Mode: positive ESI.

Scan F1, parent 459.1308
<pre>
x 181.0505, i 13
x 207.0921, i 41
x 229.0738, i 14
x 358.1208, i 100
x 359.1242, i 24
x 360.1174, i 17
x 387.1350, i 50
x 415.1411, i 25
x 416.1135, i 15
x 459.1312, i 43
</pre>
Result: [M+Na]+ of C22H21ClN6O2: Losartan carboxylic acid, CCCCc1nc(Cl)c(C(=O)O)n1Cc1ccc(-c2ccccc2-c2nn[nH]n2)cc1. Retention 4.3 min.
Ranked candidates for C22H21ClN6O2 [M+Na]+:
  Losartan carboxylic acid, CCCCc1nc(Cl)c(C(=O)O)n1Cc1ccc(-c2ccccc2-c2nn[nH]n2)cc1 99%
  something else 1%
Peak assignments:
  387.1350: C21H21ClN4Na+
  415.1411: C21H21ClN6Na+
  459.1312: C22H21ClN6NaO2+ precursor

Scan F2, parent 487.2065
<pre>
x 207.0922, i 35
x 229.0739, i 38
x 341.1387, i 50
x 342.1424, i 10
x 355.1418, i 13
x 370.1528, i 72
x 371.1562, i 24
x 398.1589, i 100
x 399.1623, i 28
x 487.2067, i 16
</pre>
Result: Unknown. Retention 4.3 min.

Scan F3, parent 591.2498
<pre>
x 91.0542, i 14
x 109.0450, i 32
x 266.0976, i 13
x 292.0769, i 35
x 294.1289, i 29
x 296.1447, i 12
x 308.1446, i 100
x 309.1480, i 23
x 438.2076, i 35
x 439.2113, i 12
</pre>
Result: Likely formula C33H35FN2O7 ([M+H]+, ion C33H36FN2O7+). Retention 4.3 min.
Peak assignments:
  91.0542: C7H7+
  109.0450: C7H6F+

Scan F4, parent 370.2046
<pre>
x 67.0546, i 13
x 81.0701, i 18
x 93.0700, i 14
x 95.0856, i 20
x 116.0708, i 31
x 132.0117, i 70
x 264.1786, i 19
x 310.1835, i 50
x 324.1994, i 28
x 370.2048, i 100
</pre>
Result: Likely formula C19H31NO4S ([M+H]+, ion C19H32NO4S+). Likely class: Carboxylic acids and derivatives. Retention 4.3 min.
Peak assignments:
  67.0546: C5H7+
  81.0701: C6H9+
  93.0700: C7H9+
  95.0856: C7H11+
  116.0708: C5H10NO2+
  132.0117: C4H6NO2S+
  264.1786: C16H26NS+
  310.1835: C17H28NO2S+
  324.1994: C18H30NO2S+
  370.2048: C19H32NO4S+ precursor

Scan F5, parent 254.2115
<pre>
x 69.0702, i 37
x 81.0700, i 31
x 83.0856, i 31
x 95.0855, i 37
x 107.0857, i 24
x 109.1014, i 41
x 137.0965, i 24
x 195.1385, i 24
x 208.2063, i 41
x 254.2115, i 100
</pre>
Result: Ion formula C15H28NO2+; adduct and structure open. Retention 4.3 min.
Peak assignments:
  69.0702: C5H9+
  81.0700: C6H9+
  83.0856: C6H11+
  95.0855: C7H11+
  107.0857: C8H11+
  109.1014: C8H13+
  137.0965: C9H13O+
  195.1385: C12H19O2+
  208.2063: C14H26N+
  254.2115: C15H28NO2+ precursor

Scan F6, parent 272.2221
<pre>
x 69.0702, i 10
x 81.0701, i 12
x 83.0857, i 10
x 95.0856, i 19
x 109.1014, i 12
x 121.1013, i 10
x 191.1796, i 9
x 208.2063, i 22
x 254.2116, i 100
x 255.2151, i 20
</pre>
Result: Likely formula C15H29NO3 ([M+H]+, ion C15H30NO3+). Retention 4.4 min.
Ranked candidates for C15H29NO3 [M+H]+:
  15-amino-15-oxopentadecanoic acid, NC(=O)CCCCCCCCCCCCCC(=O)O (in silico) 16%
  something else 84%
Peak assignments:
  69.0702: C5H9+
  81.0701: C6H9+
  83.0857: C6H11+
  95.0856: C7H11+
  109.1014: C8H13+
  121.1013: C9H13+
  191.1796: C14H23+
  208.2063: C14H26N+
  254.2116: C15H28NO2+

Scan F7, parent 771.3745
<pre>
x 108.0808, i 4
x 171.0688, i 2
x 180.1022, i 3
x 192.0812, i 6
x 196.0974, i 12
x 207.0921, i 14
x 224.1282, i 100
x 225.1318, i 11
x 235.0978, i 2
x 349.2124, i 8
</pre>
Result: Not annotated. Retention 4.4 min.

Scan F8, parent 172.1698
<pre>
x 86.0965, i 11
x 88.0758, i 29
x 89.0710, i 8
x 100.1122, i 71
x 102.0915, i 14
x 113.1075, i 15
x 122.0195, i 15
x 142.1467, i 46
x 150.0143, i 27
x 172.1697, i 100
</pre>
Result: Likely formula C10H21NO ([M+H]+, ion C10H22NO+). Retention 4.5 min.
Ranked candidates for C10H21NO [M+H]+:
  N,N-Dimethyloctanamide, CCCCCCCC(=O)N(C)C 8%
  N-pentylpentanamide, CCCCCNC(=O)CCCC 5%
  Decanamide, CCCCCCCCCC(N)=O 5%
  something else 82%
Peak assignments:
  86.0965: C5H12N+
  88.0758: C4H10NO+
  100.1122: C6H14N+
  102.0915: C5H12NO+
  172.1697: C10H22NO+ precursor

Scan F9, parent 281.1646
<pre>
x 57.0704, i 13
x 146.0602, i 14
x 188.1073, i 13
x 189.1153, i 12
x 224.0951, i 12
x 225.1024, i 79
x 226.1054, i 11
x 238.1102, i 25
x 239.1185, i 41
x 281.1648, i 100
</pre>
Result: Tentative composition C18H21N2O+. Retention 4.5 min.
Peak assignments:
  57.0704: C4H9+
  146.0602: C9H8NO+
  188.1073: C12H14NO+
  189.1153: C12H15NO+•
  224.0951: C14H12N2O+•
  225.1024: C14H13N2O+
  238.1102: C15H14N2O+•
  239.1185: C15H15N2O+
  281.1648: C18H21N2O+ precursor

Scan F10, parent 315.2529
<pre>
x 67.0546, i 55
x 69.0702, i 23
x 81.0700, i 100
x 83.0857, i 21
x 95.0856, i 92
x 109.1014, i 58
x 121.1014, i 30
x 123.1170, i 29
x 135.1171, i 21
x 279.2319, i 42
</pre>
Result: Likely formula C18H34O4 ([M+H]+, ion C18H35O4+). Retention 4.6 min.
Ranked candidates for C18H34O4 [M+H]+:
  18-hydroxy-(9,10)-epoxy-octadecanoate, O=C(O)CCCCCCCC1OC1CCCCCCCCO 10%
  something else 90%
Peak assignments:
  67.0546: C5H7+
  69.0702: C5H9+
  81.0700: C6H9+
  83.0857: C6H11+
  95.0856: C7H11+
  109.1014: C8H13+
  121.1014: C9H13+
  123.1170: C9H15+
  135.1171: C10H15+
  279.2319: C18H31O2+

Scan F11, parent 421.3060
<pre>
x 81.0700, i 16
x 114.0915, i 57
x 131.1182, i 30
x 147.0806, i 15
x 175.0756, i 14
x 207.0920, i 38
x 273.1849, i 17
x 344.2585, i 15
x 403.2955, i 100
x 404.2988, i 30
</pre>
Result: Likely formula C24H40N2O4 ([M+H]+, ion C24H41N2O4+). Retention 4.7 min.
Peak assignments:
  81.0700: C6H9+
  114.0915: C6H12NO+
  131.1182: C6H15N2O+
  147.0806: C10H11O+
  175.0756: C11H11O2+
  207.0920: C14H11N2+
  273.1849: C18H25O2+
  344.2585: C22H34NO2+
  403.2955: C24H39N2O3+

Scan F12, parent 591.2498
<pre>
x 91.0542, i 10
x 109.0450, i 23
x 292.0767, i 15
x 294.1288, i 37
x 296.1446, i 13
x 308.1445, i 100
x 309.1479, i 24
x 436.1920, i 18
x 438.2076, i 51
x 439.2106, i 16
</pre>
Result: Likely formula C33H35FN2O7 ([M+H]+, ion C33H36FN2O7+). Retention 4.7 min.
Peak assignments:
  91.0542: C7H7+
  109.0450: C7H6F+

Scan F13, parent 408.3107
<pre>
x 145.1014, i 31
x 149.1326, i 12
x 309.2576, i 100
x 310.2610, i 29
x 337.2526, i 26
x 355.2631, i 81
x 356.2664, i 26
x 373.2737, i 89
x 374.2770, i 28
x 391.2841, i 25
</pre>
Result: [M+NH4]+ of C24H38O4. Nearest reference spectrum 12-Ketolithocholic acid, C12(C)CCC(O)CC1CCC1C2CC(=O)C2(C)C(C(C)CCC(=O)O)CCC12; the fit is partial, so an isomer is as likely. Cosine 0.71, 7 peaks. Retention 4.7 min.
Peak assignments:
  309.2576: C23H33+
  337.2526: C24H33O+
  355.2631: C24H35O2+
  373.2737: C24H37O3+
  391.2841: C24H39O4+

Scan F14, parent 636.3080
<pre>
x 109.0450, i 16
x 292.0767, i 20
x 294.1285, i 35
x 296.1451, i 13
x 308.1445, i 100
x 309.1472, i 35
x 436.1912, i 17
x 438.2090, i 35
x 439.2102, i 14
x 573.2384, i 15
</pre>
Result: Unassigned. Retention 4.7 min.

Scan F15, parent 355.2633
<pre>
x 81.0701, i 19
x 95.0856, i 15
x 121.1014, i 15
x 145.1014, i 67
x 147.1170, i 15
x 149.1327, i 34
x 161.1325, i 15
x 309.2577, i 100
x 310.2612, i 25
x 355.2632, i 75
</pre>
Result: Ion formula C24H35O2+; adduct and structure open. Likely class: Steroids and steroid derivatives. May be an in-source fragment of F13. Retention 4.7 min.
Peak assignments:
  81.0701: C6H9+
  95.0856: C7H11+
  121.1014: C9H13+
  145.1014: C11H13+
  147.1170: C11H15+
  149.1327: C11H17+
  161.1325: C12H17+
  309.2577: C23H33+
  355.2632: C24H35O2+ precursor

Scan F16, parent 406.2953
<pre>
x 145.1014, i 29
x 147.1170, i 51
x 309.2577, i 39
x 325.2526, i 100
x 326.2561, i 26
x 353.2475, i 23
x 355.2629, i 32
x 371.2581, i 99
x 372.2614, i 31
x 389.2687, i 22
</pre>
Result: Ion formula C24H40NO4+; adduct and structure open. Likely class: Steroids and steroid derivatives. Retention 4.8 min.
Peak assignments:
  145.1014: C11H13+
  147.1170: C11H15+
  309.2577: C23H33+
  325.2526: C23H33O+
  353.2475: C24H33O2+
  371.2581: C24H35O3+
  389.2687: C24H37O4+

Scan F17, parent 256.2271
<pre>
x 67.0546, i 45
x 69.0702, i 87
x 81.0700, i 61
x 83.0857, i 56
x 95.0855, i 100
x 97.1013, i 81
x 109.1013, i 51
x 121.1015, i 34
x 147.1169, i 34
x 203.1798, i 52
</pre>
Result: Ion formula C15H30NO2+; adduct and structure open. Retention 4.8 min.
Peak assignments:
  67.0546: C5H7+
  69.0702: C5H9+
  81.0700: C6H9+
  83.0857: C6H11+
  95.0855: C7H11+
  97.1013: C7H13+
  109.1013: C8H13+
  121.1015: C9H13+
  203.1798: C15H23+

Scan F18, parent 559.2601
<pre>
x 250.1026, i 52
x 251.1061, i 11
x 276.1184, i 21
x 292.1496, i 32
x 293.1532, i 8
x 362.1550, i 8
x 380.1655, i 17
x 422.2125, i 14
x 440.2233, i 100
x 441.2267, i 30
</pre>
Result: Likely formula C33H35FN2O5 ([M+H]+, ion C33H36FN2O5+). Likely class: Pyrroles. Retention 4.9 min.
Peak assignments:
  250.1026: C17H13FN+
  276.1184: C19H15FN+
  292.1496: C20H19FN+

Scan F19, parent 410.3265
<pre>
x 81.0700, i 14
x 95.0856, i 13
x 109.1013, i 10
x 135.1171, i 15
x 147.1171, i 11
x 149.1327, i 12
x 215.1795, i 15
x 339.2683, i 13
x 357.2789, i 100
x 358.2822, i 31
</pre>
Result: Neutral formula C24H40O4 ([M+NH4]+); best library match Deoxycholic acid, SMILES CC(CCC(=O)O)C1CCC2C3CCC4CC(O)CCC4(C)C3CC(O)C12C. Ambiguous: ChenoDeoxyCholic acid (CC(CCC(=O)O)C1CCC2C3C(O)CC4CC(O)CCC4(C)C3CCC12C) fits too. Retention 4.9 min.
Peak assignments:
  81.0700: C6H9+
  95.0856: C7H11+
  109.1013: C8H13+
  135.1171: C10H15+
  147.1171: C11H15+
  149.1327: C11H17+
  215.1795: C16H23+
  339.2683: C24H35O+
  357.2789: C24H37O2+

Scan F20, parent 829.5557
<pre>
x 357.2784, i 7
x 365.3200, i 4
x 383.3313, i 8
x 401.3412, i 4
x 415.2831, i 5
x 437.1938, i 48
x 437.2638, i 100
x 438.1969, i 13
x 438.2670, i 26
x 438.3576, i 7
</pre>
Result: Unknown. Retention 4.9 min.

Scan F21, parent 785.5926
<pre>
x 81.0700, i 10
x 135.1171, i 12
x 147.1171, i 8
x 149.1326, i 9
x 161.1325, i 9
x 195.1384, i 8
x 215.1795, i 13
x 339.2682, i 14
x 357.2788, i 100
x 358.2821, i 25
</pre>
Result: Ion formula C48H81O8+; adduct and structure open. Likely class: Steroids and steroid derivatives. Retention 5.0 min.
Ranked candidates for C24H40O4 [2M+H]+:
  Deoxycholic acid, CC(CCC(=O)O)C1CCC2C3CCC4CC(O)CCC4(C)C3CC(O)C12C 30%
  ChenoDeoxyCholic acid, CC(CCC(=O)O)C1CCC2C3C(O)CC4CC(O)CCC4(C)C3CCC12C 13%
  Hyodeoxycholic acid, CC(CCC(=O)O)C1CCC2C3CC(O)C4CC(O)CCC4(C)C3CCC12C 5%
  CC(CCC(=O)O)C1CCC2C3CCC4CC(O)CCC4(C)C3C(O)CC12C 4%
  1beta,3alpha-Dihydroxy-5beta-cholan-24-oic Acid, CC(CCC(=O)O)C1CCC2C3CCC4CC(O)CC(O)C4(C)C3CCC12C 3%
  something else 45%
Peak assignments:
  81.0700: C6H9+
  135.1171: C10H15+
  147.1171: C11H15+
  149.1326: C11H17+
  161.1325: C12H17+
  195.1384: C12H19O2+
  215.1795: C16H23+
  339.2682: C24H35O+
  357.2788: C24H37O2+

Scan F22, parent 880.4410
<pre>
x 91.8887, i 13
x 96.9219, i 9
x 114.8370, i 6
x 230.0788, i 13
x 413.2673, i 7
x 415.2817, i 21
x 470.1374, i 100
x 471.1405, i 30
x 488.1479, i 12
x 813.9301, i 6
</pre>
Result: No confident match or formula. Retention 5.0 min.

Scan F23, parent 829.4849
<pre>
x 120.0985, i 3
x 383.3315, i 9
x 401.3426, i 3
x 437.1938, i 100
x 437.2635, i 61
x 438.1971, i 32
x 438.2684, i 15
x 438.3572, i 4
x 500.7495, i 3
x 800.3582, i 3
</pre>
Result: Not annotated. Retention 5.0 min.

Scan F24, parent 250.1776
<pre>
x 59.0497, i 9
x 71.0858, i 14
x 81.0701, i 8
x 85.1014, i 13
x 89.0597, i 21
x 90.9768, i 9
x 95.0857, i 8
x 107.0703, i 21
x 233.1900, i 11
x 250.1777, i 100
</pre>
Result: Ion formula C13H25NNaO2+; adduct and structure open. Another ion of the same compound would help confirm this. Retention 5.1 min.
Peak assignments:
  59.0497: C3H7O+
  71.0858: C5H11+
  81.0701: C6H9+
  85.1014: C6H13+
  95.0857: C7H11+
  250.1777: C13H25NNaO2+ precursor

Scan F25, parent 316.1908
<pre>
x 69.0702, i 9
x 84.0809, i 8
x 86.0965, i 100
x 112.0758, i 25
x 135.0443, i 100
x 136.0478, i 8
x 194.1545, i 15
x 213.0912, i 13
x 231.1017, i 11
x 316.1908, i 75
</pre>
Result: Level 3: C19H25NO3 | [M+H]+ | piperettine or isomer | O=C(CCCCC=Cc1ccc2c(c1)OCO2)N1CCCCC1. Belongs to Benzodioxoles. Retention 5.1 min.
Peak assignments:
  84.0809: C5H10N+
  86.0965: C5H12N+
  112.0758: C6H10NO+
  135.0443: C8H7O2+
  194.1545: C12H20NO+
  213.0912: C14H13O2+
  231.1017: C14H15O3+
  316.1908: C19H26NO3+ precursor

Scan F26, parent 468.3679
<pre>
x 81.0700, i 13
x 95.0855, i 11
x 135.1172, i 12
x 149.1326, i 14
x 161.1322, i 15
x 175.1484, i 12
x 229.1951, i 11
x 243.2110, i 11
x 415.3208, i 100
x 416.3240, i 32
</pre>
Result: Likely formula C27H46O5 ([M+NH4]+, ion C27H50NO5+). Likely class: Steroids and steroid derivatives. Retention 5.2 min.
Peak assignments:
  81.0700: C6H9+
  95.0855: C7H11+
  135.1172: C10H15+
  149.1326: C11H17+
  161.1322: C12H17+
  175.1484: C13H19+
  229.1951: C17H25+
  243.2110: C18H27+
  415.3208: C27H43O3+

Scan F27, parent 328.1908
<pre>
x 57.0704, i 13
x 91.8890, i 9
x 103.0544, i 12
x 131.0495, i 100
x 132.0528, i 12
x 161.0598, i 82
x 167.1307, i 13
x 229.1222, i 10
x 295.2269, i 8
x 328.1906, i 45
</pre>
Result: Ion formula C20H26NO3+; adduct and structure open. Likely class: Benzodioxoles. Retention 5.2 min.
Peak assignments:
  57.0704: C4H9+
  103.0544: C8H7+
  131.0495: C9H7O+
  161.0598: C10H9O2+
  229.1222: C15H17O2+
  328.1906: C20H26NO3+ precursor

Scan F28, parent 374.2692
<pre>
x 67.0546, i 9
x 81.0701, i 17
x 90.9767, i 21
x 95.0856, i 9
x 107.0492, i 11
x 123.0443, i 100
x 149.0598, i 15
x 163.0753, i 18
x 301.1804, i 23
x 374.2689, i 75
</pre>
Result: Ion formula C23H36NO3+; adduct and structure open. Likely class: Phenols. Retention 5.3 min.
Peak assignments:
  67.0546: C5H7+
  81.0701: C6H9+
  95.0856: C7H11+
  107.0492: C7H7O+
  123.0443: C7H7O2+
  149.0598: C9H9O2+
  163.0753: C10H11O2+
  301.1804: C19H25O3+
  374.2689: C23H36NO3+ precursor

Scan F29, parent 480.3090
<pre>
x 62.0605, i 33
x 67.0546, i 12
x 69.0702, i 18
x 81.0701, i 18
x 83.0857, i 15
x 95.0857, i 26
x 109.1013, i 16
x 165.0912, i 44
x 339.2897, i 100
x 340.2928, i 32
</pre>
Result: [M+H]+ of LPE 18:1, C23H46NO7P (rule-based lipid annotation). Retention 5.4 min.
Peak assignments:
  62.0605: C2H8NO+
  67.0546: C5H7+
  69.0702: C5H9+
  81.0701: C6H9+
  83.0857: C6H11+
  95.0857: C7H11+
  109.1013: C8H13+
  165.0912: C10H13O2+
  339.2897: C21H39O3+

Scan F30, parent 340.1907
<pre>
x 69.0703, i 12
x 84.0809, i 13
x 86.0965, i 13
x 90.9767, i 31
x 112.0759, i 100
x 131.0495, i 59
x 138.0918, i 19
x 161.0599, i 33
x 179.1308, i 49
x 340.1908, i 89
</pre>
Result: Ion formula C21H26NO3+; adduct and structure open. Likely class: Benzodioxoles. Retention 5.4 min.
Peak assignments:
  69.0703: C5H9+
  84.0809: C5H10N+
  86.0965: C5H12N+
  112.0759: C6H10NO+
  131.0495: C9H7O+
  138.0918: C8H12NO+
  161.0599: C10H9O2+
  179.1308: C11H17NO+•
  340.1908: C21H26NO3+ precursor

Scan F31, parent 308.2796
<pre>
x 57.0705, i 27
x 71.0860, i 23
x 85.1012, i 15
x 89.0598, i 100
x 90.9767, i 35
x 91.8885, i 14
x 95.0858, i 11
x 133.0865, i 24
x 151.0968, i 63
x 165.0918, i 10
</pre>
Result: Likely formula C16H34O4 ([M+NH4]+, ion C16H38NO4+). Retention 5.4 min.
Ranked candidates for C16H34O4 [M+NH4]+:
  2-[2-(2-decoxyethoxy)ethoxy]ethanol, CCCCCCCCCCOCCOCCOCCO 49%
  2-[2-[2-(8-methylnonoxy)ethoxy]ethoxy]ethanol, CC(C)CCCCCCCOCCOCCOCCO 14%
  2-[2-[2-(3-methylnonoxy)ethoxy]ethoxy]ethanol, CCCCCCC(C)CCOCCOCCOCCO 6%
  2-[2-[2-(7-methylnonoxy)ethoxy]ethoxy]ethanol, CCC(C)CCCCCCOCCOCCOCCO 4%
  something else 27%
Peak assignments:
  57.0705: C4H9+
  71.0860: C5H11+
  85.1012: C6H13+
  95.0858: C7H11+
  151.0968: C6H15O4+

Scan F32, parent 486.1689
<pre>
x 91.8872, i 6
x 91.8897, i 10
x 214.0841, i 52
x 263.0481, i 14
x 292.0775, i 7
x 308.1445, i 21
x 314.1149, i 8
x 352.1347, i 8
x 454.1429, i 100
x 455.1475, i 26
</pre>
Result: No confident match or formula. Retention 5.5 min.

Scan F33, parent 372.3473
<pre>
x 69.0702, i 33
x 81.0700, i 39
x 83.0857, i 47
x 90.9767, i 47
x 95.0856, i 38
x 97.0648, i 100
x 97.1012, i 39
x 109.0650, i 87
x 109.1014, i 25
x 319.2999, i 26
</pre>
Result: Ion formula C22H46NO3+; adduct and structure open. Retention 5.5 min.
Peak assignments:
  69.0702: C5H9+
  81.0700: C6H9+
  83.0857: C6H11+
  95.0856: C7H11+
  97.0648: C6H9O+
  97.1012: C7H13+
  109.0650: C7H9O+
  109.1014: C8H13+
  319.2999: C22H39O+

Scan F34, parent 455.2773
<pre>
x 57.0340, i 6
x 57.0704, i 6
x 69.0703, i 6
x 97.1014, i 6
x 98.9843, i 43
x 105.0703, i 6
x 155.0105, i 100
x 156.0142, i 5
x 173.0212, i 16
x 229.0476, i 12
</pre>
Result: Likely formula C21H43O8P ([M+H]+, ion C21H44O8P+). Likely class: Glycerophospholipids. Retention 5.5 min.
Peak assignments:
  57.0340: C3H5O+
  57.0704: C4H9+
  69.0703: C5H9+
  97.1014: C7H13+
  98.9843: H4O4P+
  105.0703: C8H9+
  155.0105: C3H8O5P+
  173.0212: C3H10O6P+
  229.0476: C6H14O7P+

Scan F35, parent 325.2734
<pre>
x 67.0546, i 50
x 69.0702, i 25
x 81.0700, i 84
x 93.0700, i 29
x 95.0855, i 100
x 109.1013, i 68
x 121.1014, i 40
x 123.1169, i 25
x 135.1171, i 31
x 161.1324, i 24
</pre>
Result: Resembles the [M+H]+ spectrum of FA 18:3 ethyl ester (m/z 307.2632); the precursor differs by +H2O. That gives C20H37O3+. Probably water added: a hydrated form, or a less dehydrated ion of the same compound; the site is not known. The scaffold is a hypothesis. Retention 5.6 min.
Peak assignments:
  67.0546: C5H7+
  69.0702: C5H9+
  81.0700: C6H9+
  93.0700: C7H9+
  95.0855: C7H11+
  109.1013: C8H13+
  121.1014: C9H13+
  123.1169: C9H15+
  135.1171: C10H15+
  161.1324: C12H17+

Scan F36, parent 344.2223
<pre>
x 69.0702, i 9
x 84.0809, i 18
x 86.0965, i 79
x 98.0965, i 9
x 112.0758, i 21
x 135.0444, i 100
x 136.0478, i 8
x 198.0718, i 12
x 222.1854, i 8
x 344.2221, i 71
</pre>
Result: Level 3: C21H29NO3 | [M+H]+ | Piperolein B or isomer | O=C(CCCCCCC=Cc1ccc2c(c1)OCO2)N1CCCCC1. Retention 5.7 min.
Peak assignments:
  69.0702: C5H9+
  84.0809: C5H10N+
  86.0965: C5H12N+
  98.0965: C6H12N+
  112.0758: C6H10NO+
  135.0444: C8H7O2+
  222.1854: C14H24NO+
  344.2221: C21H30NO3+ precursor

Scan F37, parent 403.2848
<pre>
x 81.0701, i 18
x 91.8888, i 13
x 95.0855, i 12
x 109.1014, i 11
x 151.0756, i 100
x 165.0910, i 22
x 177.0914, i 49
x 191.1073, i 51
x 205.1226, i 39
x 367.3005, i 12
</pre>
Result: Ion formula C25H39O4+; adduct and structure open. Likely class: Prenol lipids. Retention 5.7 min.
Peak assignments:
  81.0701: C6H9+
  95.0855: C7H11+
  109.1014: C8H13+
  151.0756: C9H11O2+
  165.0910: C10H13O2+
  177.0914: C11H13O2+
  191.1073: C12H15O2+
  205.1226: C13H17O2+

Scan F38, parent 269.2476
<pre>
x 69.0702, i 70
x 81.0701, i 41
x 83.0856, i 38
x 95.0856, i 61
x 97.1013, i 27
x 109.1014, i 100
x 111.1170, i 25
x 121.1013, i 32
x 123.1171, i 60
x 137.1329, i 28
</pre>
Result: Likely formula C17H32O2 ([M+H]+, ion C17H33O2+). Retention 5.7 min.
Ranked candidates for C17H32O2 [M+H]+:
  CC(O)CC1C(C)(O)CCC2C(C)(C)CCCC21C 16%
  something else 84%
Peak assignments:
  69.0702: C5H9+
  81.0701: C6H9+
  83.0856: C6H11+
  95.0856: C7H11+
  97.1013: C7H13+
  109.1014: C8H13+
  111.1170: C8H15+
  121.1013: C9H13+
  123.1171: C9H15+
  137.1329: C10H17+

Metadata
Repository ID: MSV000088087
